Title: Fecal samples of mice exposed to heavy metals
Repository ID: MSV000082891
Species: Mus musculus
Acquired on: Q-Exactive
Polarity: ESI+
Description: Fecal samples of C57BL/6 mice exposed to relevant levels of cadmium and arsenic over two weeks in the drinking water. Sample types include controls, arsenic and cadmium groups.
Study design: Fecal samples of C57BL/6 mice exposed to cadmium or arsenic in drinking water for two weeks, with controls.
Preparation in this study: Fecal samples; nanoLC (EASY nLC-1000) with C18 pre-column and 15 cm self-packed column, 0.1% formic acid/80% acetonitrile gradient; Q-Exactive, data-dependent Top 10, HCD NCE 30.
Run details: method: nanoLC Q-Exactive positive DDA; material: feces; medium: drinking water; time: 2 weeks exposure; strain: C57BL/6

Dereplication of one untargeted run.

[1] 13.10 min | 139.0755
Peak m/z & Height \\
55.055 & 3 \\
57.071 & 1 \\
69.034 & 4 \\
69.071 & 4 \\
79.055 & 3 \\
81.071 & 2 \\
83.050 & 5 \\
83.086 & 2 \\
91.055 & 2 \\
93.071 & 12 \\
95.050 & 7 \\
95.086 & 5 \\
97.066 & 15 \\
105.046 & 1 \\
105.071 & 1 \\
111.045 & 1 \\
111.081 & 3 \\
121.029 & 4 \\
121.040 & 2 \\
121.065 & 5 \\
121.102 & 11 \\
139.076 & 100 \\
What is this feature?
The ion is C8H11O2+.
Fragment ions: 55.055 C4H7+ (C4H4O2 lost); 57.071 C4H9+ (C4H2O2 lost); 69.034 C4H5O+ (C4H6O lost); 69.071 C5H9+ (C3H2O2 lost); 79.055 C6H7+ (C2H4O2 lost); 81.071 C6H9+ (C2H2O2 lost); 83.050 C5H7O+ (C3H4O lost); 83.086 C6H11+ (C2O2 lost); 91.055 C7H7+ (CH4O2 lost); 93.071 C7H9+ (CH2O2 lost); 95.050 C6H7O+ (C2H4O lost); 95.086 C7H11+ (CO2 lost); 97.066 C6H9O+ (C2H2O lost); 111.045 C6H7O2+ (C2H4 lost); 111.081 C7H11O+ (CO lost); 121.065 C8H9O+ (H2O lost); 139.076 C8H11O2+ precursor

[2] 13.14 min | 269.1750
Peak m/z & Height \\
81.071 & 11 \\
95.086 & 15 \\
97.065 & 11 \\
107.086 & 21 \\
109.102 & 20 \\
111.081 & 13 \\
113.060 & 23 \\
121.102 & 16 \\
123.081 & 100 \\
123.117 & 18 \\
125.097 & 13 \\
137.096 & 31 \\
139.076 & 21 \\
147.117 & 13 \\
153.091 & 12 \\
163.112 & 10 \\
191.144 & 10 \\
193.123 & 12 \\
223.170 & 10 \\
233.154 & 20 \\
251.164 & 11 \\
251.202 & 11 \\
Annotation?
The ion is C15H25O4+.
Fragment ions: 81.071 C6H9+; 95.086 C7H11+; 97.065 C6H9O+; 107.086 C8H11+; 109.102 C8H13+; 111.081 C7H11O+; 113.060 C6H9O2+; 121.102 C9H13+; 123.081 C8H11O+; 123.117 C9H15+; 125.097 C8H13O+; 137.096 C9H13O+; 139.076 C8H11O2+; 147.117 C11H15+; 153.091 C9H13O2+; 163.112 C11H15O+; 191.144 C13H19O+ (C2H6O3 lost); 193.123 C12H17O2+ (C3H8O2 lost); 223.170 C14H23O2+ (CH2O2 lost); 233.154 C15H21O2+ (2 H2O lost); 251.164 C15H23O3+ (H2O lost)

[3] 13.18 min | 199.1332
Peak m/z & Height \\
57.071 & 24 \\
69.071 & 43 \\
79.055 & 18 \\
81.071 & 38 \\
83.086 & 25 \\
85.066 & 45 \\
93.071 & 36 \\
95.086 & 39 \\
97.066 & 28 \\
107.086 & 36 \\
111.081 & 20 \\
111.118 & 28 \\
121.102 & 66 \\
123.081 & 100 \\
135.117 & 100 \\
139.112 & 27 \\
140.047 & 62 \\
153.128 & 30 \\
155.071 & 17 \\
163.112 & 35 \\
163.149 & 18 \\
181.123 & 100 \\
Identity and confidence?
Ion C11H19O3+, likely [M+H]+ of C11H18O3; structure open.
Fragment ions: 57.071 C4H9+; 69.071 C5H9+; 79.055 C6H7+; 81.071 C6H9+; 83.086 C6H11+; 85.066 C5H9O+; 93.071 C7H9+; 95.086 C7H11+; 97.066 C6H9O+; 107.086 C8H11+ (C3H8O3 lost); 111.081 C7H11O+ (C4H8O2 lost); 111.118 C8H15+ (C3H4O3 lost); 121.102 C9H13+ (C2H6O3 lost); 123.081 C8H11O+ (C3H8O2 lost); 135.117 C10H15+ (CH2O2 + H2O lost); 139.112 C9H15O+ (C2H4O2 lost); 153.128 C10H17O+ (CH2O2 lost); 155.071 C8H11O3+ (C3H8 lost); 163.112 C11H15O+ (2 H2O lost); 181.123 C11H17O2+ (H2O lost)

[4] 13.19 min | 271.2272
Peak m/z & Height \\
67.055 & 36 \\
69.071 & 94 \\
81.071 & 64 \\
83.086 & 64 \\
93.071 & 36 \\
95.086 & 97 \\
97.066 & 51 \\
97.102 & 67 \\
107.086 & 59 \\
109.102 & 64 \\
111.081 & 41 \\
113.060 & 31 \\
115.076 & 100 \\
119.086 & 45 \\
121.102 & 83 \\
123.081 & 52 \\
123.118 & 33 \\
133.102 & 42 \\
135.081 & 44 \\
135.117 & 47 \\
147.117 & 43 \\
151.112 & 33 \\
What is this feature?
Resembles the [M+H]+ spectrum of FA 18:2;O (m/z 297.2424); the precursor differs by -C2H2. Likely C16H30O3, observed as [M+H]+. The scaffold is a hypothesis.
Fragment ions: 67.055 C5H7+; 69.071 C5H9+; 81.071 C6H9+; 83.086 C6H11+; 93.071 C7H9+; 95.086 C7H11+; 97.066 C6H9O+; 97.102 C7H13+; 107.086 C8H11+; 109.102 C8H13+; 111.081 C7H11O+; 119.086 C9H11+; 121.102 C9H13+; 123.118 C9H15+; 133.102 C10H13+; 135.081 C9H11O+; 135.117 C10H15+; 147.117 C11H15+

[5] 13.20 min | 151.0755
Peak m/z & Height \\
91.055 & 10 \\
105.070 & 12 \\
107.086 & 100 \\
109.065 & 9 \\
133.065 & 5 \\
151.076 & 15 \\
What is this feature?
The ion is C9H11O2+. Class: Benzene and substituted derivatives. May be an in-source fragment.
Fragment ions: 91.055 C7H7+ (C2H4O2 lost); 105.070 C8H9+ (CH2O2 lost); 107.086 C8H11+ (CO2 lost); 109.065 C7H9O+ (C2H2O lost); 133.065 C9H9O+ (H2O lost); 151.076 C9H11O2+ precursor

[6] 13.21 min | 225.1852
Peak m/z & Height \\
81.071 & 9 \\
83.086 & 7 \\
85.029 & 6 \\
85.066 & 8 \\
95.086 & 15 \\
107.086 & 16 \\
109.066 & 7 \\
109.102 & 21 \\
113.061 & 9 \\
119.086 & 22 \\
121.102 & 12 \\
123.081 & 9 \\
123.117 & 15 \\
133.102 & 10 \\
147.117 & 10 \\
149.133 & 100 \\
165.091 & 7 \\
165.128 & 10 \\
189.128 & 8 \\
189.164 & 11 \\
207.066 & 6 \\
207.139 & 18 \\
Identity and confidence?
Ion C14H25O2+, likely [M+H]+ of C14H24O2; structure open.
Fragment ions: 81.071 C6H9+; 83.086 C6H11+; 85.029 C4H5O2+; 85.066 C5H9O+; 95.086 C7H11+; 107.086 C8H11+; 109.066 C7H9O+; 109.102 C8H13+; 113.061 C6H9O2+; 119.086 C9H11+; 121.102 C9H13+; 123.081 C8H11O+; 123.117 C9H15+; 147.117 C11H15+ (C3H10O2 lost); 149.133 C11H17+ (C3H8O2 lost); 165.128 C11H17O+ (C3H8O lost); 189.164 C14H21+ (2 H2O lost)

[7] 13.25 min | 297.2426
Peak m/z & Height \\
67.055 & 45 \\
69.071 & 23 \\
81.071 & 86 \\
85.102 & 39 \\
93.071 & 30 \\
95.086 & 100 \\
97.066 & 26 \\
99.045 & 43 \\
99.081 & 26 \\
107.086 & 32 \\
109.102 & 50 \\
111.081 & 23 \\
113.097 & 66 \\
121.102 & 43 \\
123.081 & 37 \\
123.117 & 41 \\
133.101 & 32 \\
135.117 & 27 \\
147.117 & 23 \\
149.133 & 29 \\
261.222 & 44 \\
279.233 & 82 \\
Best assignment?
The ion is C18H33O3+.
Fragment ions: 67.055 C5H7+; 69.071 C5H9+; 81.071 C6H9+; 85.102 C6H13+; 93.071 C7H9+; 95.086 C7H11+; 97.066 C6H9O+; 99.045 C5H7O2+; 99.081 C6H11O+; 107.086 C8H11+; 109.102 C8H13+; 111.081 C7H11O+; 113.097 C7H13O+; 121.102 C9H13+; 123.081 C8H11O+; 123.117 C9H15+; 133.101 C10H13+; 135.117 C10H15+; 147.117 C11H15+; 149.133 C11H17+; 261.222 C18H29O+ (2 H2O lost); 279.233 C18H31O2+ (H2O lost)

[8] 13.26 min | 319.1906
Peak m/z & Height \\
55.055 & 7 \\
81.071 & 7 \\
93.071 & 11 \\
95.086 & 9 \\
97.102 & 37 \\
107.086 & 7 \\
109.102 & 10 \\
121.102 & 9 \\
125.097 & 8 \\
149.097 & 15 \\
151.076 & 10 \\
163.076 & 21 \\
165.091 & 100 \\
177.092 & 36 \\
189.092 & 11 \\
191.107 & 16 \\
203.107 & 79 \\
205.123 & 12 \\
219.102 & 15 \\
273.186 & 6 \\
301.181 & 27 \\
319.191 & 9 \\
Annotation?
The ion is C19H27O4+.
Fragment ions: 55.055 C4H7+; 81.071 C6H9+; 93.071 C7H9+; 95.086 C7H11+; 97.102 C7H13+; 107.086 C8H11+; 109.102 C8H13+; 121.102 C9H13+; 125.097 C8H13O+; 149.097 C10H13O+; 151.076 C9H11O2+; 163.076 C10H11O2+; 165.091 C10H13O2+; 177.092 C11H13O2+; 189.092 C12H13O2+; 191.107 C12H15O2+; 203.107 C13H15O2+; 205.123 C13H17O2+; 219.102 C13H15O3+; 273.186 C18H25O2+ (CH2O2 lost); 301.181 C19H25O3+ (H2O lost); 319.191 C19H27O4+ precursor
